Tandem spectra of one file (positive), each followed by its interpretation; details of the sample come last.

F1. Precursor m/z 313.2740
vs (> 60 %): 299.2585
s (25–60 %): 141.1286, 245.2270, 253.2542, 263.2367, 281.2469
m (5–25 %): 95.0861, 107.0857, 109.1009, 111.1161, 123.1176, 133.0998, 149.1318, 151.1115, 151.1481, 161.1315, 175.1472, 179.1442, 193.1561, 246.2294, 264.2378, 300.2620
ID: C19H37O3+; most likely C19H36O3 as [M+H]+. No structure assigned. (p = 0.92). Retention 9.8 min.
Peak formulas, by exact mass: 299.2585 C18H35O3+ | 281.2469 C18H33O2+ | 263.2367 C18H31O+ | 253.2542 C17H33O+ | 245.2270 C18H29+ | 161.1315 C12H17+ | 151.1481 C11H19+ | 151.1115 C10H15O+ | 149.1318 C11H17+ | 123.1176 C9H15+ | 111.1161 C8H15+ | 109.1009 C8H13+ | 107.0857 C8H11+ | 95.0861 C7H11+
Chance of each structure for C19H36O3 [M+H]+: 0.44 Methyl 10-oxooctadecanoate, CCCCCCCCC(=O)CCCCCCCCC(=O)OC | 0.56 other

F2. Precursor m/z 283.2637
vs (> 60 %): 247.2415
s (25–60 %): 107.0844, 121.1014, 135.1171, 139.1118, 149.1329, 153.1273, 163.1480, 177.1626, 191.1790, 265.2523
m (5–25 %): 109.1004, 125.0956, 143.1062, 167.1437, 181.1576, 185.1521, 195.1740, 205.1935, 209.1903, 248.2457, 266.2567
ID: The ion is C18H35O2+. (p = 1.00). Retention 10.1 min.
Peak formulas, by exact mass: 265.2523 C18H33O+ | 247.2415 C18H31+ | 209.1903 C14H25O+ | 195.1740 C13H23O+ | 181.1576 C12H21O+ | 167.1437 C11H19O+ | 153.1273 C10H17O+ | 149.1329 C11H17+ | 143.1062 C8H15O2+ | 139.1118 C9H15O+ | 135.1171 C10H15+ | 125.0956 C8H13O+ | 121.1014 C9H13+ | 109.1004 C8H13+

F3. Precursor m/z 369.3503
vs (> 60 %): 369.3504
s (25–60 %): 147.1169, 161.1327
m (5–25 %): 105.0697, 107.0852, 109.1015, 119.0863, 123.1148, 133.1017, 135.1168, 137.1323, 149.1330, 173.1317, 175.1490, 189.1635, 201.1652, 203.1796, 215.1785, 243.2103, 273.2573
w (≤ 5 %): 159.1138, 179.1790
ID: The ion is C27H45+. (p = 1.00). Retention 13.1 min.
Peak formulas, by exact mass: 369.3504 C27H45+ precursor | 273.2573 C20H33+ | 243.2103 C18H27+ | 215.1785 C16H23+ | 203.1796 C15H23+ | 189.1635 C14H21+ | 179.1790 C13H23+ | 175.1490 C13H19+ | 173.1317 C13H17+ | 161.1327 C12H17+ | 149.1330 C11H17+ | 147.1169 C11H15+ | 137.1323 C10H17+ | 135.1168 C10H15+ | 133.1017 C10H13+ | 119.0863 C9H11+ | 109.1015 C8H13+ | 107.0852 C8H11+ | 105.0697 C8H9+

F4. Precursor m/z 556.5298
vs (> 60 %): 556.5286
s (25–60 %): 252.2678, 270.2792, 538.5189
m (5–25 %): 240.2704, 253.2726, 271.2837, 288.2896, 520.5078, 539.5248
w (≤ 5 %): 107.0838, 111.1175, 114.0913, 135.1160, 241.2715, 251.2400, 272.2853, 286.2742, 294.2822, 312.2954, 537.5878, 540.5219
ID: C34H70NO4+; most likely C34H69NO4 as [M+H]+. No structure assigned. (p = 0.97). Retention 12.6 min.
Peak formulas, by exact mass: 556.5286 C34H70NO4+ precursor | 538.5189 C34H68NO3+ | 520.5078 C34H66NO2+ | 288.2896 C17H38NO2+ | 286.2742 C17H36NO2+ | 270.2792 C17H36NO+ | 252.2678 C17H34N+ | 135.1160 C10H15+ | 114.0913 C6H12NO+ | 111.1175 C8H15+

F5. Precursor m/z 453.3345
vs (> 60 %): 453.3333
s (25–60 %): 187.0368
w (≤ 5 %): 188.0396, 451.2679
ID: The ion is C28H46NaO3+. This ion alone may not settle the call. (p = 0.95). Retention 12.4 min.
Peak formulas, by exact mass: 453.3333 C28H46NaO3+ precursor | 187.0368 C9H8NaO3+

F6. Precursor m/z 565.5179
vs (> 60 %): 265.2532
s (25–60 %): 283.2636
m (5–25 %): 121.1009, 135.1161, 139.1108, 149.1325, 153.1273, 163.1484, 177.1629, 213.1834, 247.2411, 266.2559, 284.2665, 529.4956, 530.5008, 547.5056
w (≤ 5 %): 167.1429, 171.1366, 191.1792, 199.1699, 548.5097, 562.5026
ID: The ion is C36H69O4+. (p = 1.00). Retention 10.1 min.
Peak formulas, by exact mass: 547.5056 C36H67O3+ | 529.4956 C36H65O2+ | 283.2636 C18H35O2+ | 265.2532 C18H33O+ | 247.2411 C18H31+ | 199.1699 C12H23O2+ | 177.1629 C13H21+ | 167.1429 C11H19O+ | 163.1484 C12H19+ | 153.1273 C10H17O+ | 149.1325 C11H17+ | 139.1108 C9H15O+ | 135.1161 C10H15+ | 121.1009 C9H13+

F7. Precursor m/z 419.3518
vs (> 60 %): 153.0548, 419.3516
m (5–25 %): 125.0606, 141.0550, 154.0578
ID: C27H47O3+; most likely C27H46O3 as [M+H]+. No structure assigned. (p = 0.91). Retention 12.1 min.
Peak formulas, by exact mass: 419.3516 C27H47O3+ precursor | 153.0548 C8H9O3+ | 141.0550 C7H9O3+ | 125.0606 C7H9O2+
Chance of each structure for C27H46O3 [M+H]+: 0.08 CCCCCCCCCCCCCCCCCCCCC1=CC(=O)C=C(OC)C1=O (in silico) | 0.04 COc1c(O)cc(O)cc1CCC(C)CCCC(C)CCCC(C)CCC=C(C)C | 0.88 other

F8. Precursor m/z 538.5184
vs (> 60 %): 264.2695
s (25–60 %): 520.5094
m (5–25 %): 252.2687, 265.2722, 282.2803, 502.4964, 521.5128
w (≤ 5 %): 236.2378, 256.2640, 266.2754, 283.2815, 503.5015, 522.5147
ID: Level 3: Cer 18:1;O2/16:0 | C34H67NO3 | [M+H]+. Double-bond positions are not determined. Retention 10.2 min.
Peak formulas, by exact mass: 520.5094 C34H66NO2+ | 502.4964 C34H64NO+ | 282.2803 C18H36NO+ | 264.2695 C18H34N+ | 252.2687 C17H34N+

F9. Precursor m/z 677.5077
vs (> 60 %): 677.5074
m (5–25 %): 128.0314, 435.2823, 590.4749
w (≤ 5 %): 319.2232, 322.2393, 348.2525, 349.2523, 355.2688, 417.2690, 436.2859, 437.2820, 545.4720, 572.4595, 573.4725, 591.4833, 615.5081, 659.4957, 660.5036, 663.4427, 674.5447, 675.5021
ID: C37H70N2NaO7+; most likely C37H70N2O7 as [M+Na]+. No structure assigned. (p = 0.97). Retention 12.7 min.
Peak formulas, by exact mass: 677.5074 C37H70N2NaO7+ precursor | 659.4957 C37H68N2NaO6+ | 615.5081 C36H68N2NaO4+ | 573.4725 C33H65O7+ | 435.2823 C22H40N2NaO5+ | 322.2393 C19H32NO3+ | 128.0314 C3H7NNaO3+
Chance of each structure for C37H70N2O7 [M+Na]+: 0.48 CC(C)CCCCCCCCCCCC(=O)OC(CCCCCCCCCCCC(C)C)CC(=O)NCC(=O)NC(CO)C(=O)O | 0.07 NAGlySer 15:0/17:0, CCCCCCCCCCCCCCC(=O)OC(CCCCCCCC)CCCCCCCC(=O)NCC(=O)NC(CO)C(=O)O | 0.05 CCCC(C)CCCCCCCCCC(CC(=O)NCC(=O)NC(CO)C(=O)O)OC(=O)CCCCCCCCCCCC(C)C | 0.40 other

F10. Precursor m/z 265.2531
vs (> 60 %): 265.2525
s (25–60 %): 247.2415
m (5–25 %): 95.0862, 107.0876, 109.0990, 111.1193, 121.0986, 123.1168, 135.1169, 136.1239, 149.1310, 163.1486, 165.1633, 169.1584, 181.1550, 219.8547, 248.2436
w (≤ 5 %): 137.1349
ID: The ion is C18H33O+. (p = 1.00). Retention 10.1 min.
Peak formulas, by exact mass: 265.2525 C18H33O+ precursor | 247.2415 C18H31+ | 169.1584 C11H21O+ | 165.1633 C12H21+ | 163.1486 C12H19+ | 135.1169 C10H15+ | 123.1168 C9H15+ | 95.0862 C7H11+

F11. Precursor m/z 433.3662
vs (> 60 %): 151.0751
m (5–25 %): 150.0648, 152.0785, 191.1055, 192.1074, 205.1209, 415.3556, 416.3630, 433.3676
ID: C28H49O3+; most likely C28H48O3 as [M+H]+. No structure assigned. (p = 0.96). Retention 10.5 min.
Peak formulas, by exact mass: 433.3676 C28H49O3+ precursor | 415.3556 C28H47O2+ | 191.1055 C12H15O2+ | 151.0751 C9H11O2+
Chance of each structure for C28H48O3 [M+H]+: 0.30 13'-Hydroxy-gamma-tocopherol, Cc1c(O)cc2c(c1C)OC(C)(CCCC(C)CCCC(C)CCCC(C)CO)CC2 | 0.04 Cc1cc(O)c(C)c2c1OC(C)(CCCC(C)CCCC(C)CCCC(C)CO)CC2 (in silico) | 0.66 other

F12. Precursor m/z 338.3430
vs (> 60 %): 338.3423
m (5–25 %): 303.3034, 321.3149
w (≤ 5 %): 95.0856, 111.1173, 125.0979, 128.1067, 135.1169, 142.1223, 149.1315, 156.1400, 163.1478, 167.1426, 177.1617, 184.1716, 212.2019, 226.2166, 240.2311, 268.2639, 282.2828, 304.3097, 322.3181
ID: C22H44NO+; most likely C22H43NO as [M+H]+. No structure assigned. (p = 0.95). Retention 11.2 min.
Peak formulas, by exact mass: 338.3423 C22H44NO+ precursor | 321.3149 C22H41O+ | 303.3034 C22H39+ | 268.2639 C17H34NO+ | 240.2311 C15H30NO+ | 226.2166 C14H28NO+ | 212.2019 C13H26NO+ | 167.1426 C11H19O+ | 163.1478 C12H19+ | 149.1315 C11H17+ | 142.1223 C8H16NO+ | 135.1169 C10H15+ | 128.1067 C7H14NO+ | 111.1173 C8H15+ | 95.0856 C7H11+

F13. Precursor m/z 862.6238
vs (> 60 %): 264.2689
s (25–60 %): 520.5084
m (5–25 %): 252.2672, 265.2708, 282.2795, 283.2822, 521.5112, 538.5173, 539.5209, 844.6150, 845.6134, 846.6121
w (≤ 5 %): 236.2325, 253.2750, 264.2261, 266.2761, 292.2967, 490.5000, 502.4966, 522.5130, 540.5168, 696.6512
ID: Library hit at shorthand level: Hex2Cer 18:1;O2/16:0 | C46H87NO13 | [M+H]+. Retention 11.6 min.
Peak formulas, by exact mass: 844.6150 C46H86NO12+ | 538.5173 C34H68NO3+ | 520.5084 C34H66NO2+ | 502.4966 C34H64NO+ | 490.5000 C33H64NO+ | 282.2795 C18H36NO+ | 264.2689 C18H34N+ | 252.2672 C17H34N+

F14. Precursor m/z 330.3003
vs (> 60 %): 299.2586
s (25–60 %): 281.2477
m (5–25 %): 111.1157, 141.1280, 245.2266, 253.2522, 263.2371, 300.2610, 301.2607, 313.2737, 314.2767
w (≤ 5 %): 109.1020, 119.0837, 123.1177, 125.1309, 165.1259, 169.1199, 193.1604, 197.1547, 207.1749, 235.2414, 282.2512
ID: C19H40NO3+; most likely C19H36O3 as [M+NH4]+. No structure assigned. Class: Fatty Acyls. (p = 0.96). Retention 9.8 min.
Peak formulas, by exact mass: 313.2737 C19H37O3+ | 299.2586 C18H35O3+ | 281.2477 C18H33O2+ | 263.2371 C18H31O+ | 253.2522 C17H33O+ | 245.2266 C18H29+ | 141.1280 C9H17O+
Chance of each structure for C19H36O3 [M+NH4]+: 0.26 Methyl 10-oxooctadecanoate, CCCCCCCCC(=O)CCCCCCCCC(=O)OC | 0.05 Methyl 12-oxooctadecanoate, CCCCCCC(=O)CCCCCCCCCCC(=O)OC | 0.03 Methyl 9-oxooctadecanoate, CCCCCCCCCC(=O)CCCCCCCC(=O)OC | 0.66 other

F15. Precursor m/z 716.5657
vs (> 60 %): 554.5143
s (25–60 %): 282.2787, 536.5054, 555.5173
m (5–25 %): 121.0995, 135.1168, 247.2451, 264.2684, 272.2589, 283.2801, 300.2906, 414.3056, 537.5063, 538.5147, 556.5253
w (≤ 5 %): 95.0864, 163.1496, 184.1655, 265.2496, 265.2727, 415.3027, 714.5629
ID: Lipid HexCer 34:0;O4 (C40H79NO10, [M+H-H2O]+); chains and positions are not fixed. (p = 0.94). Retention 11.7 min.
Peak formulas, by exact mass: 554.5143 C34H68NO4+ | 537.5063 C38H65O+ | 536.5054 C34H66NO3+ | 300.2906 C18H38NO2+ | 282.2787 C18H36NO+ | 272.2589 C16H34NO2+ | 264.2684 C18H34N+ | 135.1168 C10H15+ | 95.0864 C7H11+

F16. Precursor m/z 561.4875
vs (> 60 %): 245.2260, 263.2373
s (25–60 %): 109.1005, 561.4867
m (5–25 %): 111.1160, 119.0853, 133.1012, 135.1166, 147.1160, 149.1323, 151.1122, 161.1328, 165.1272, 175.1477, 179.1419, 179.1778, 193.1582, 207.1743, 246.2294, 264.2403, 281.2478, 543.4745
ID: The ion is C36H65O4+. (p = 1.00). Retention 9.5 min.
Peak formulas, by exact mass: 561.4867 C36H65O4+ precursor | 543.4745 C36H63O3+ | 281.2478 C18H33O2+ | 263.2373 C18H31O+ | 245.2260 C18H29+ | 207.1743 C14H23O+ | 193.1582 C13H21O+ | 175.1477 C13H19+ | 165.1272 C11H17O+ | 161.1328 C12H17+ | 151.1122 C10H15O+ | 149.1323 C11H17+ | 147.1160 C11H15+ | 135.1166 C10H15+ | 133.1012 C10H13+ | 119.0853 C9H11+ | 111.1160 C8H15+ | 109.1005 C8H13+

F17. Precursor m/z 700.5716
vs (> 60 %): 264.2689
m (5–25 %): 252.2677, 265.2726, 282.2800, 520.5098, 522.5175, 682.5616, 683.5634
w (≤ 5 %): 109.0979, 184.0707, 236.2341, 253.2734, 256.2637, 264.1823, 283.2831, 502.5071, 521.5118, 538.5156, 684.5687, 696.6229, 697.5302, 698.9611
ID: hexosylceramide; HexCer 18:1;O2/16:0; C40H77NO8; [M+H]+. Double-bond positions are not determined. Retention 12.2 min.
Peak formulas, by exact mass: 682.5616 C40H76NO7+ | 520.5098 C34H66NO2+ | 282.2800 C18H36NO+ | 264.2689 C18H34N+ | 252.2677 C17H34N+

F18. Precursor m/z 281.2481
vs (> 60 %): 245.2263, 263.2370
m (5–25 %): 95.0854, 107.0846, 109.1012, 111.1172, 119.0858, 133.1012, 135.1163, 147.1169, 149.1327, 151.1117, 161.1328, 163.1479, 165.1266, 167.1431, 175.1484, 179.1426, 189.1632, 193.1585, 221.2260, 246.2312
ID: The ion is C18H33O2+. (p = 1.00). Retention 9.5 min.
Peak formulas, by exact mass: 263.2370 C18H31O+ | 245.2263 C18H29+ | 221.2260 C16H29+ | 193.1585 C13H21O+ | 179.1426 C12H19O+ | 167.1431 C11H19O+ | 165.1266 C11H17O+ | 163.1479 C12H19+ | 151.1117 C10H15O+ | 149.1327 C11H17+ | 147.1169 C11H15+ | 135.1163 C10H15+ | 133.1012 C10H13+ | 119.0858 C9H11+ | 111.1172 C8H15+ | 109.1012 C8H13+ | 107.0846 C8H11+ | 95.0854 C7H11+

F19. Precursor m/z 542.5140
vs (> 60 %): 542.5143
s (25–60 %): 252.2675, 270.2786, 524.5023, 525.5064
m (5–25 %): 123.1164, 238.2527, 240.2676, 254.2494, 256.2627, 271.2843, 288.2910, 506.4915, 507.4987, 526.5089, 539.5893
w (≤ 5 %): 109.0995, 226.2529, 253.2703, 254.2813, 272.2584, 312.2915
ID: C33H68NO4+; most likely C33H67NO4 as [M+H]+. No structure assigned. Class: Sphingolipids. (p = 0.94). Retention 12.3 min.
Peak formulas, by exact mass: 542.5143 C33H68NO4+ precursor | 524.5023 C33H66NO3+ | 506.4915 C33H64NO2+ | 312.2915 C19H38NO2+ | 288.2910 C17H38NO2+ | 272.2584 C16H34NO2+ | 270.2786 C17H36NO+ | 256.2627 C16H34NO+ | 254.2494 C16H32NO+ | 252.2675 C17H34N+ | 240.2676 C16H34N+ | 238.2527 C16H32N+ | 226.2529 C15H32N+ | 123.1164 C9H15+

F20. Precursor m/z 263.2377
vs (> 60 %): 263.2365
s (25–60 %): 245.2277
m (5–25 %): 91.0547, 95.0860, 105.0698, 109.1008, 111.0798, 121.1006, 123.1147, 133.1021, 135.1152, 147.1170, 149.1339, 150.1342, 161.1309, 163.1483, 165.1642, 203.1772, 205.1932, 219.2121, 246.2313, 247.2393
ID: The ion is C18H31O+. Class: Fatty Acyls. (p = 1.00) Co-elutes with F16, which gives this ion as a fragment: possibly formed in the source. Retention 9.5 min.
Peak formulas, by exact mass: 263.2365 C18H31O+ precursor | 245.2277 C18H29+ | 219.2121 C16H27+ | 165.1642 C12H21+ | 163.1483 C12H19+ | 147.1170 C11H15+ | 133.1021 C10H13+ | 121.1006 C9H13+ | 111.0798 C7H11O+ | 109.1008 C8H13+ | 105.0698 C8H9+ | 95.0860 C7H11+ | 91.0547 C7H7+

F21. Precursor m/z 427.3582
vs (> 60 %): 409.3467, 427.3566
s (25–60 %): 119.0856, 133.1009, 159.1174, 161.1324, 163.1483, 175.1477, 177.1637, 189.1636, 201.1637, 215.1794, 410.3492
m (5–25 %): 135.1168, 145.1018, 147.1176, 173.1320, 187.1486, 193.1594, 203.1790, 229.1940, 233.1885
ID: The ion is C29H47O2+. (p = 1.00). Retention 9.7 min.
Peak formulas, by exact mass: 427.3566 C29H47O2+ precursor | 409.3467 C29H45O+ | 233.1885 C16H25O+ | 229.1940 C17H25+ | 215.1794 C16H23+ | 203.1790 C15H23+ | 201.1637 C15H21+ | 193.1594 C13H21O+ | 189.1636 C14H21+ | 187.1486 C14H19+ | 177.1637 C13H21+ | 175.1477 C13H19+ | 173.1320 C13H17+ | 163.1483 C12H19+ | 161.1324 C12H17+ | 159.1174 C12H15+ | 147.1176 C11H15+ | 145.1018 C11H13+ | 135.1168 C10H15+ | 133.1009 C10H13+ | 119.0856 C9H11+

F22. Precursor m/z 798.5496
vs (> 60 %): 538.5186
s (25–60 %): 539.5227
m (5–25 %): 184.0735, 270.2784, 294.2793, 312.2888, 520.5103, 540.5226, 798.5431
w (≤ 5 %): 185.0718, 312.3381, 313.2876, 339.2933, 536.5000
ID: C40H81NO12P+; most likely C40H80NO12P as [M+H]+. No structure assigned. Class: Sphingolipids. (p = 0.98). Retention 10.8 min.
Peak formulas, by exact mass: 798.5431 C40H81NO12P+ precursor | 538.5186 C34H68NO3+ | 520.5103 C34H66NO2+ | 312.2888 C19H38NO2+ | 294.2793 C19H36NO+ | 270.2784 C17H36NO+ | 184.0735 C5H15NO4P+

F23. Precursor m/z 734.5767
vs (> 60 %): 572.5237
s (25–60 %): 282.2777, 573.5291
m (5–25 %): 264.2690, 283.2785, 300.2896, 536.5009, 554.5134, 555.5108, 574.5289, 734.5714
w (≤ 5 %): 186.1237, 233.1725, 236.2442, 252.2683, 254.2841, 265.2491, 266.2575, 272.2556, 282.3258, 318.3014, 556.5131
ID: C40H80NO10+; most likely C40H79NO10 as [M+H]+. No structure assigned. (p = 0.99). Retention 11.4 min.
Peak formulas, by exact mass: 734.5714 C40H80NO10+ precursor | 572.5237 C34H70NO5+ | 555.5108 C38H67O2+ | 554.5134 C34H68NO4+ | 536.5009 C34H66NO3+ | 300.2896 C18H38NO2+ | 282.2777 C18H36NO+ | 264.2690 C18H34N+ | 254.2841 C17H36N+ | 252.2683 C17H34N+

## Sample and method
Source: Homo sapiens
MS platform: maXis
Study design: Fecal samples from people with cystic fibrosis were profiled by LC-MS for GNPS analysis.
Clinical group: cystic fibrosis
Material: feces
Study: CF Fecal study
Accession: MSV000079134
